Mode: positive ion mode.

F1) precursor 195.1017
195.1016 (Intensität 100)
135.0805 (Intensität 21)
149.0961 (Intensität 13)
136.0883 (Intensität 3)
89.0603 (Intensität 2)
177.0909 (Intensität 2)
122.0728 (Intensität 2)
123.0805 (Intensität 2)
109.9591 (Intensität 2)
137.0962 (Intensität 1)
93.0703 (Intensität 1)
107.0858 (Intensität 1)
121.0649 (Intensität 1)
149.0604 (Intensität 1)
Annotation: The ion is C11H15O3+. Elutes at 44 s.
Peaks: 93.0703 = C7H9+; 107.0858 = C8H11+ (C3H4O3 lost); 136.0883 = C9H12O+•; 177.0909 = C11H13O2+ (H2O lost); 195.1016 = C11H15O3+ (precursor)

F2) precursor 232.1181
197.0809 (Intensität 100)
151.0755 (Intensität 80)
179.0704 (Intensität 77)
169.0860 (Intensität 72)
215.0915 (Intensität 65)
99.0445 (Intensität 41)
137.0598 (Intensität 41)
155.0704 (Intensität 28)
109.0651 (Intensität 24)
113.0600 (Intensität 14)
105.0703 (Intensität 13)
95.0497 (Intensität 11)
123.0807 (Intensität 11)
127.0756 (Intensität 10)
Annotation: Ion C10H18NO5+, likely [M+NH4]+ of C10H14O5; structure open. Elutes at 47 s.
Peaks: 95.0497 = C6H7O+; 99.0445 = C5H7O2+; 105.0703 = C8H9+; 109.0651 = C7H9O+; 113.0600 = C6H9O2+; 127.0756 = C7H11O2+; 137.0598 = C8H9O2+ (C2H9NO3 lost); 151.0755 = C9H11O2+ (CH7NO3 lost); 155.0704 = C8H11O3+ (C2H7NO2 lost); 169.0860 = C9H13O3+ (CH5NO2 lost); 179.0704 = C10H11O3+ (2 H2O + NH3 lost); 197.0809 = C10H13O4+ (H2O + NH3 lost); 215.0915 = C10H15O5+ (NH3 lost)

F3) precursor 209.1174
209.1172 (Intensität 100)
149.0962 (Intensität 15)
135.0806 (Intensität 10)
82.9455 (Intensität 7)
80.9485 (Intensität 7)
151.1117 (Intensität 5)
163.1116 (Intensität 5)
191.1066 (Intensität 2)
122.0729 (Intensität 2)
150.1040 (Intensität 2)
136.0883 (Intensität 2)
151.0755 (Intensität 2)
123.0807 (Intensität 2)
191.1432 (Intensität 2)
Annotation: The ion is C12H17O3+. Elutes at 38 s.
Peaks: 122.0729 = C8H10O+•; 136.0883 = C9H12O+•; 150.1040 = C10H14O+•; 151.0755 = C9H11O2+ (C3H6O lost); 151.1117 = C10H15O+ (C2H2O2 lost); 163.1116 = C11H15O+ (CH2O2 lost); 191.1066 = C12H15O2+ (H2O lost); 209.1172 = C12H17O3+ (precursor)

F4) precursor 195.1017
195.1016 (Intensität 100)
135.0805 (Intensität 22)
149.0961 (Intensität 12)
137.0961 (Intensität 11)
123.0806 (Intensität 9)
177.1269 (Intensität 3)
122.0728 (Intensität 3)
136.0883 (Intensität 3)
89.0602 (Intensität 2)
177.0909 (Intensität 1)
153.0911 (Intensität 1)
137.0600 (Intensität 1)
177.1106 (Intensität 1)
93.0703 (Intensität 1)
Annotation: Ion C11H15O3+, likely [M+H]+ of C11H14O3; structure open. Elutes at 38 s.
Peaks: 122.0728 = C8H10O+•; 136.0883 = C9H12O+•; 177.0909 = C11H13O2+ (H2O lost); 195.1016 = C11H15O3+ (precursor)

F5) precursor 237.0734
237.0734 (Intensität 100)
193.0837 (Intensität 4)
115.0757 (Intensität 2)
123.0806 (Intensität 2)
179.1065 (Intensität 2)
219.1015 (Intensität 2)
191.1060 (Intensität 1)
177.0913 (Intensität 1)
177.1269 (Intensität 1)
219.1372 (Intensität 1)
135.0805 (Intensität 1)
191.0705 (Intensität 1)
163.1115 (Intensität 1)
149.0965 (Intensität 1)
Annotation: Ion C10H14NaO5+, likely [M+Na]+ of C10H14O5; structure open. Elutes at 41 s.
Peaks: 115.0757 = C6H11O2+; 193.0837 = C9H14NaO3+ (CO2 lost); 237.0734 = C10H14NaO5+ (precursor)

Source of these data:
Organism listed for the study: Lingulodinium
Instrument: Q Exactive
Method: positive mode
Setting: coastal pier, red tide bloom
Material: sea spray aerosol (PPL extracted)
Dataset: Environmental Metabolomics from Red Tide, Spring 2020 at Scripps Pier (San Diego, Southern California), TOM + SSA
